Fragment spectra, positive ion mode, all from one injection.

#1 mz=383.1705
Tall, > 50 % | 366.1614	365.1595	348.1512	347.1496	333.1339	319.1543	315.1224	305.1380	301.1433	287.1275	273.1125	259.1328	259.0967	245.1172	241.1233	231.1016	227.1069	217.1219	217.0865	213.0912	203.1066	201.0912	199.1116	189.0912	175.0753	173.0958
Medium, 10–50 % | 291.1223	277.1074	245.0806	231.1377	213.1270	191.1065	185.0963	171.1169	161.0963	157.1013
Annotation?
C19H27O8+; most likely C19H26O8 as [M+H]+. No structure assigned. Eluted at 5.9 min.
Assigned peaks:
- m/z 157.1013 C12H13+
- m/z 161.0963 C11H13O+
- m/z 171.1169 C13H15+
- m/z 173.0958 C12H13O+
- m/z 175.0753 C11H11O2+
- m/z 185.0963 C13H13O+ (C6H14O7 lost)
- m/z 189.0912 C12H13O2+ (C7H14O6 lost)
- m/z 191.1065 C12H15O2+ (C7H12O6 lost)
- m/z 199.1116 C14H15O+ (C5H12O7 lost)
- m/z 201.0912 C13H13O2+ (C6H14O6 lost)
- m/z 203.1066 C13H15O2+ (C6H12O6 lost)
- m/z 213.1270 C15H17O+ (C4H10O7 lost)
- m/z 217.0865 C13H13O3+ (C6H14O5 lost)
- m/z 217.1219 C14H17O2+ (C5H10O6 lost)
- m/z 231.1016 C14H15O3+ (C5H12O5 lost)
- m/z 231.1377 C15H19O2+ (C4H8O6 lost)
- m/z 241.1233 C16H17O2+ (C3H10O6 lost)
- m/z 245.1172 C15H17O3+ (C4H10O5 lost)
- m/z 259.1328 C16H19O3+ (C3H8O5 lost)
- m/z 273.1125 C16H17O4+ (C3H10O4 lost)
- m/z 277.1074 C15H17O5+ (C4H10O3 lost)
- m/z 287.1275 C17H19O4+ (C2H8O4 lost)
- m/z 291.1223 C16H19O5+ (C3H8O3 lost)
- m/z 301.1433 C18H21O4+ (CH6O4 lost)
- m/z 305.1380 C17H21O5+ (C2H6O3 lost)
- m/z 315.1224 C18H19O5+ (CH8O3 lost)
- m/z 319.1543 C18H23O5+ (CH2O2 + H2O lost)
- m/z 333.1339 C18H21O6+ (CH6O2 lost)
- m/z 347.1496 C19H23O6+ (2 H2O lost)
- m/z 365.1595 C19H25O7+ (H2O lost)

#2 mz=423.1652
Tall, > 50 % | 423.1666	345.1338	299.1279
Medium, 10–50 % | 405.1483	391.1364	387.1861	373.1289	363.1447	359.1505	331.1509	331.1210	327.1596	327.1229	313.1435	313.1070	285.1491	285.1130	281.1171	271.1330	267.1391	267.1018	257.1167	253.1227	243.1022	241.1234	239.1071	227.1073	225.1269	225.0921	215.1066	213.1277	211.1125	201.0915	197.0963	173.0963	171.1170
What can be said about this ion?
The ion is C21H27O9+. Eluted at 5.9 min.
Assigned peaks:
- m/z 171.1170 C13H15+
- m/z 173.0963 C12H13O+
- m/z 197.0963 C14H13O+
- m/z 201.0915 C13H13O2+
- m/z 211.1125 C15H15O+
- m/z 213.1277 C15H17O+
- m/z 215.1066 C14H15O2+
- m/z 225.0921 C15H13O2+ (C6H14O7 lost)
- m/z 225.1269 C16H17O+ (C5H10O8 lost)
- m/z 227.1073 C15H15O2+ (C6H12O7 lost)
- m/z 239.1071 C16H15O2+ (C5H12O7 lost)
- m/z 241.1234 C16H17O2+ (C5H10O7 lost)
- m/z 243.1022 C15H15O3+ (C6H12O6 lost)
- m/z 253.1227 C17H17O2+ (C4H10O7 lost)
- m/z 257.1167 C16H17O3+ (C5H10O6 lost)
- m/z 267.1391 C18H19O2+ (C3H8O7 lost)
- m/z 271.1330 C17H19O3+ (C4H8O6 lost)
- m/z 281.1171 C18H17O3+ (C3H10O6 lost)
- m/z 285.1130 C17H17O4+ (C4H10O5 lost)
- m/z 285.1491 C18H21O3+ (C3H6O6 lost)
- m/z 299.1279 C18H19O4+ (C3H8O5 lost)
- m/z 313.1070 C18H17O5+ (C3H10O4 lost)
- m/z 313.1435 C19H21O4+ (C2H6O5 lost)
- m/z 327.1229 C19H19O5+ (C2H8O4 lost)
- m/z 327.1596 C20H23O4+ (CH4O5 lost)
- m/z 345.1338 C19H21O6+ (C2H6O3 lost)
- m/z 359.1505 C20H23O6+ (CH2O2 + H2O lost)
- m/z 363.1447 C19H23O7+ (C2H4O2 lost)
- m/z 373.1289 C20H21O7+ (CH6O2 lost)
- m/z 423.1666 C21H27O9+ (precursor)

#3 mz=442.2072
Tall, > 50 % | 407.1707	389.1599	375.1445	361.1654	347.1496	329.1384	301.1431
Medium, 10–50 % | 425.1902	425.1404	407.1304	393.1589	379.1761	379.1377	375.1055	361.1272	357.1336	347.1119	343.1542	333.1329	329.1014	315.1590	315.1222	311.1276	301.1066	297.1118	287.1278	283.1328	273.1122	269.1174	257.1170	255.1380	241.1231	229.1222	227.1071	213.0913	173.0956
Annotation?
C21H32NO9+; most likely C21H28O9 as [M+NH4]+. No structure assigned. Eluted at 5.9 min.
Assigned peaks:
- m/z 173.0956 C12H13O+
- m/z 213.0913 C14H13O2+
- m/z 227.1071 C15H15O2+
- m/z 229.1222 C15H17O2+
- m/z 241.1231 C16H17O2+
- m/z 283.1328 C18H19O3+ (C3H13NO6 lost)
- m/z 297.1118 C18H17O4+ (C3H15NO5 lost)
- m/z 301.1431 C18H21O4+ (C3H11NO5 lost)
- m/z 311.1276 C19H19O4+ (C2H13NO5 lost)
- m/z 315.1222 C18H19O5+ (C3H13NO4 lost)
- m/z 315.1590 C19H23O4+ (C2H9NO5 lost)
- m/z 329.1014 C18H17O6+ (C3H15NO3 lost)
- m/z 329.1384 C19H21O5+ (C2H11NO4 lost)
- m/z 333.1329 C18H21O6+ (C3H11NO3 lost)
- m/z 343.1542 C20H23O5+ (CH9NO4 lost)
- m/z 347.1119 C18H19O7+ (C3H13NO2 lost)
- m/z 347.1496 C19H23O6+ (C2H9NO3 lost)
- m/z 357.1336 C20H21O6+ (CH11NO3 lost)
- m/z 361.1272 C19H21O7+ (C2H11NO2 lost)
- m/z 361.1654 C20H25O6+ (CH7NO3 lost)
- m/z 375.1445 C20H23O7+ (CH9NO2 lost)
- m/z 379.1377 C19H23O8+ (C2H9NO lost)
- m/z 379.1761 C20H27O7+ (CH5NO2 lost)
- m/z 389.1599 C21H25O7+ (2 H2O + NH3 lost)
- m/z 407.1707 C21H27O8+ (H2O + NH3 lost)

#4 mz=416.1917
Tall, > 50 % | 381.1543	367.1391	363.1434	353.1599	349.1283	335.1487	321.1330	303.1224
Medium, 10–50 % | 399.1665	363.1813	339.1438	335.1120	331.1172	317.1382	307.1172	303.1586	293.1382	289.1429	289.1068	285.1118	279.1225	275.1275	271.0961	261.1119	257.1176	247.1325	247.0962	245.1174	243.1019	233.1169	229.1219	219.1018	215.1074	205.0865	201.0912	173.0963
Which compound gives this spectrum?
C19H30NO9+; most likely C19H26O9 as [M+NH4]+. No structure assigned. Eluted at 5.9 min.
Assigned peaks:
- m/z 173.0963 C12H13O+
- m/z 201.0912 C13H13O2+
- m/z 205.0865 C12H13O3+
- m/z 215.1074 C14H15O2+
- m/z 219.1018 C13H15O3+ (C6H15NO6 lost)
- m/z 233.1169 C14H17O3+ (C5H13NO6 lost)
- m/z 247.1325 C15H19O3+ (C4H11NO6 lost)
- m/z 257.1176 C16H17O3+ (C3H13NO6 lost)
- m/z 271.0961 C16H15O4+ (C3H15NO5 lost)
- m/z 275.1275 C16H19O4+ (C3H11NO5 lost)
- m/z 279.1225 C15H19O5+ (C4H11NO4 lost)
- m/z 285.1118 C17H17O4+ (C2H13NO5 lost)
- m/z 289.1068 C16H17O5+ (C3H13NO4 lost)
- m/z 289.1429 C17H21O4+ (C2H9NO5 lost)
- m/z 293.1382 C16H21O5+ (C3H9NO4 lost)
- m/z 303.1224 C17H19O5+ (C2H11NO4 lost)
- m/z 303.1586 C18H23O4+ (CH7NO5 lost)
- m/z 307.1172 C16H19O6+ (C3H11NO3 lost)
- m/z 317.1382 C18H21O5+ (CH9NO4 lost)
- m/z 321.1330 C17H21O6+ (C2H9NO3 lost)
- m/z 331.1172 C18H19O6+ (CH11NO3 lost)
- m/z 335.1120 C17H19O7+ (C2H11NO2 lost)
- m/z 335.1487 C18H23O6+ (CH7NO3 lost)
- m/z 339.1438 C17H23O7+ (C2H7NO2 lost)
- m/z 349.1283 C18H21O7+ (CH9NO2 lost)
- m/z 353.1599 C18H25O7+ (CH5NO2 lost)
- m/z 363.1434 C19H23O7+ (2 H2O + NH3 lost)
- m/z 367.1391 C18H23O8+ (CH7NO lost)
- m/z 381.1543 C19H25O8+ (H2O + NH3 lost)
- m/z 399.1665 C19H27O9+ (NH3 lost)

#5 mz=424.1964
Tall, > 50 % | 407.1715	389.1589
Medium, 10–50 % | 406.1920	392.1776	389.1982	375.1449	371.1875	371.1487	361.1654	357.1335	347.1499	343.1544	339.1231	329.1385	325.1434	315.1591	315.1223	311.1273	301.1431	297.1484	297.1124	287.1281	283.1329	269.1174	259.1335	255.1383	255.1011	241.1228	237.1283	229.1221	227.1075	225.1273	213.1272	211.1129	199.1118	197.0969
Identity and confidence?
C21H30NO8+; most likely C21H26O8 as [M+NH4]+. No structure assigned. Eluted at 6.0 min.
Assigned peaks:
- m/z 197.0969 C14H13O+
- m/z 199.1118 C14H15O+
- m/z 213.1272 C15H17O+
- m/z 225.1273 C16H17O+ (C5H13NO7 lost)
- m/z 227.1075 C15H15O2+ (C6H15NO6 lost)
- m/z 229.1221 C15H17O2+ (C6H13NO6 lost)
- m/z 241.1228 C16H17O2+ (C5H13NO6 lost)
- m/z 255.1383 C17H19O2+ (C4H11NO6 lost)
- m/z 259.1335 C16H19O3+ (C5H11NO5 lost)
- m/z 283.1329 C18H19O3+ (C3H11NO5 lost)
- m/z 287.1281 C17H19O4+ (C4H11NO4 lost)
- m/z 297.1124 C18H17O4+ (C3H13NO4 lost)
- m/z 297.1484 C19H21O3+ (C2H9NO5 lost)
- m/z 301.1431 C18H21O4+ (C3H9NO4 lost)
- m/z 311.1273 C19H19O4+ (C2H11NO4 lost)
- m/z 315.1223 C18H19O5+ (C3H11NO3 lost)
- m/z 315.1591 C19H23O4+ (C2H7NO4 lost)
- m/z 325.1434 C20H21O4+ (CH9NO4 lost)
- m/z 329.1385 C19H21O5+ (C2H9NO3 lost)
- m/z 339.1231 C20H19O5+ (CH11NO3 lost)
- m/z 343.1544 C20H23O5+ (CH7NO3 lost)
- m/z 347.1499 C19H23O6+ (C2H7NO2 lost)
- m/z 357.1335 C20H21O6+ (CH9NO2 lost)
- m/z 361.1654 C20H25O6+ (CH5NO2 lost)
- m/z 371.1487 C21H23O6+ (2 H2O + NH3 lost)
- m/z 375.1449 C20H23O7+ (CH7NO lost)
- m/z 389.1589 C21H25O7+ (H2O + NH3 lost)
- m/z 407.1715 C21H27O8+ (NH3 lost)

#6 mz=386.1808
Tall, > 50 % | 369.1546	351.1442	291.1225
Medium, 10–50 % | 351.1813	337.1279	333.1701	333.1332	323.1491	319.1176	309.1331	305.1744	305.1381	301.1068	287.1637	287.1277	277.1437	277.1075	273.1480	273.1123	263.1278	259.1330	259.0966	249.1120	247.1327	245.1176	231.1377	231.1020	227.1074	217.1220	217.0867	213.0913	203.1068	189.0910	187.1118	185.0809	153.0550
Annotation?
C18H28NO8+; most likely C18H24O8 as [M+NH4]+. No structure assigned. Eluted at 5.9 min.
Assigned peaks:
- m/z 153.0550 C8H9O3+
- m/z 185.0809 C9H13O4+
- m/z 187.1118 C13H15O+ (C5H13NO7 lost)
- m/z 189.0910 C12H13O2+ (C6H15NO6 lost)
- m/z 203.1068 C13H15O2+ (C5H13NO6 lost)
- m/z 217.1220 C14H17O2+ (C4H11NO6 lost)
- m/z 227.1074 C15H15O2+ (C3H13NO6 lost)
- m/z 231.1377 C15H19O2+ (C3H9NO6 lost)
- m/z 245.1176 C15H17O3+ (C3H11NO5 lost)
- m/z 247.1327 C15H19O3+ (C3H9NO5 lost)
- m/z 249.1120 C14H17O4+ (C4H11NO4 lost)
- m/z 259.0966 C15H15O4+ (C3H13NO4 lost)
- m/z 259.1330 C16H19O3+ (C2H9NO5 lost)
- m/z 263.1278 C15H19O4+ (C3H9NO4 lost)
- m/z 273.1123 C16H17O4+ (C2H11NO4 lost)
- m/z 273.1480 C17H21O3+ (CH7NO5 lost)
- m/z 277.1075 C15H17O5+ (C3H11NO3 lost)
- m/z 277.1437 C16H21O4+ (C2H7NO4 lost)
- m/z 287.1277 C17H19O4+ (CH9NO4 lost)
- m/z 291.1225 C16H19O5+ (C2H9NO3 lost)
- m/z 301.1068 C17H17O5+ (CH11NO3 lost)
- m/z 305.1381 C17H21O5+ (CH7NO3 lost)
- m/z 309.1331 C16H21O6+ (C2H7NO2 lost)
- m/z 319.1176 C17H19O6+ (CH9NO2 lost)
- m/z 323.1491 C17H23O6+ (CH5NO2 lost)
- m/z 333.1332 C18H21O6+ (2 H2O + NH3 lost)
- m/z 337.1279 C17H21O7+ (CH7NO lost)
- m/z 351.1442 C18H23O7+ (H2O + NH3 lost)
- m/z 369.1546 C18H25O8+ (NH3 lost)

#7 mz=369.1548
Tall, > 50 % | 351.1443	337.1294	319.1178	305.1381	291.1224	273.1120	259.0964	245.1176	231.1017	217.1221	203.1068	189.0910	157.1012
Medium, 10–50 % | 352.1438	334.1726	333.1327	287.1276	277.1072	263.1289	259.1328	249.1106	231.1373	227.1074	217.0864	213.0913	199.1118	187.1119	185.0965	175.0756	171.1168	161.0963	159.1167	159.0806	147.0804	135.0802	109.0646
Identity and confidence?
The ion is C18H25O8+. Eluted at 5.8 min.
Assigned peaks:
- m/z 109.0646 C7H9O+
- m/z 135.0802 C9H11O+
- m/z 147.0804 C10H11O+
- m/z 157.1012 C12H13+
- m/z 159.0806 C11H11O+
- m/z 159.1167 C12H15+
- m/z 161.0963 C11H13O+
- m/z 171.1168 C13H15+ (C5H10O8 lost)
- m/z 175.0756 C11H11O2+ (C7H14O6 lost)
- m/z 185.0965 C13H13O+ (C5H12O7 lost)
- m/z 187.1119 C13H15O+ (C5H10O7 lost)
- m/z 189.0910 C12H13O2+ (C6H12O6 lost)
- m/z 199.1118 C14H15O+ (C4H10O7 lost)
- m/z 203.1068 C13H15O2+ (C5H10O6 lost)
- m/z 217.0864 C13H13O3+ (C5H12O5 lost)
- m/z 217.1221 C14H17O2+ (C4H8O6 lost)
- m/z 227.1074 C15H15O2+ (C3H10O6 lost)
- m/z 231.1017 C14H15O3+ (C4H10O5 lost)
- m/z 231.1373 C15H19O2+ (C3H6O6 lost)
- m/z 245.1176 C15H17O3+ (C3H8O5 lost)
- m/z 259.0964 C15H15O4+ (C3H10O4 lost)
- m/z 259.1328 C16H19O3+ (C2H6O5 lost)
- m/z 263.1289 C15H19O4+ (C3H6O4 lost)
- m/z 273.1120 C16H17O4+ (C2H8O4 lost)
- m/z 277.1072 C15H17O5+ (C3H8O3 lost)
- m/z 287.1276 C17H19O4+ (CH6O4 lost)
- m/z 291.1224 C16H19O5+ (C2H6O3 lost)
- m/z 305.1381 C17H21O5+ (CH2O2 + H2O lost)
- m/z 319.1178 C17H19O6+ (CH6O2 lost)
- m/z 333.1327 C18H21O6+ (2 H2O lost)
- m/z 337.1294 C17H21O7+ (CH4O lost)
- m/z 351.1443 C18H23O7+ (H2O lost)

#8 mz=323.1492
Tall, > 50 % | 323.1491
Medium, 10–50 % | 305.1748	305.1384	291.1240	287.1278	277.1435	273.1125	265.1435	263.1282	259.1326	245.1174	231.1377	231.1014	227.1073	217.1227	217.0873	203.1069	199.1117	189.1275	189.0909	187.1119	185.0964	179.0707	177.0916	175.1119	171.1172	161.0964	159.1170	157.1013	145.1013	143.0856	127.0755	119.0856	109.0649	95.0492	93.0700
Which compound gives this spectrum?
The ion is C17H23O6+. Eluted at 6.0 min.
Assigned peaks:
- m/z 93.0700 C7H9+
- m/z 95.0492 C6H7O+
- m/z 109.0649 C7H9O+
- m/z 119.0856 C9H11+
- m/z 127.0755 C7H11O2+ (C10H12O4 lost)
- m/z 143.0856 C11H11+ (C6H12O6 lost)
- m/z 145.1013 C11H13+ (C6H10O6 lost)
- m/z 157.1013 C12H13+ (C5H10O6 lost)
- m/z 159.1170 C12H15+ (C5H8O6 lost)
- m/z 161.0964 C11H13O+ (C6H10O5 lost)
- m/z 171.1172 C13H15+ (C4H8O6 lost)
- m/z 175.1119 C12H15O+ (C5H8O5 lost)
- m/z 177.0916 C11H13O2+ (C6H10O4 lost)
- m/z 179.0707 C10H11O3+ (C7H12O3 lost)
- m/z 185.0964 C13H13O+ (C4H10O5 lost)
- m/z 187.1119 C13H15O+ (C4H8O5 lost)
- m/z 189.0909 C12H13O2+ (C5H10O4 lost)
- m/z 189.1275 C13H17O+ (C4H6O5 lost)
- m/z 199.1117 C14H15O+ (C3H8O5 lost)
- m/z 203.1069 C13H15O2+ (C4H8O4 lost)
- m/z 217.1227 C14H17O2+ (C3H6O4 lost)
- m/z 227.1073 C15H15O2+ (C2H8O4 lost)
- m/z 231.1014 C14H15O3+ (C3H8O3 lost)
- m/z 231.1377 C15H19O2+ (C2H4O4 lost)
- m/z 245.1174 C15H17O3+ (C2H6O3 lost)
- m/z 259.1326 C16H19O3+ (CH2O2 + H2O lost)
- m/z 263.1282 C15H19O4+ (C2H4O2 lost)
- m/z 265.1435 C15H21O4+ (C2H2O2 lost)
- m/z 273.1125 C16H17O4+ (CH6O2 lost)
- m/z 277.1435 C16H21O4+ (CH2O2 lost)
- m/z 287.1278 C17H19O4+ (2 H2O lost)
- m/z 291.1240 C16H19O5+ (CH4O lost)
- m/z 305.1384 C17H21O5+ (H2O lost)
- m/z 323.1491 C17H23O6+ (precursor)

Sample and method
Source given for the study: environmental samples
MS platform: Q Exactive
Study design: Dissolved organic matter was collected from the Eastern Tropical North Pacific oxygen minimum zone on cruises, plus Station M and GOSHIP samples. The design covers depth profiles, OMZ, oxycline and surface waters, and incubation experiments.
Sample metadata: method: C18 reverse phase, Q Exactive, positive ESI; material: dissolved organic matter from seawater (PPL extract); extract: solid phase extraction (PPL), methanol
Data set: Lab ETNP 2017 and 2018
MassIVE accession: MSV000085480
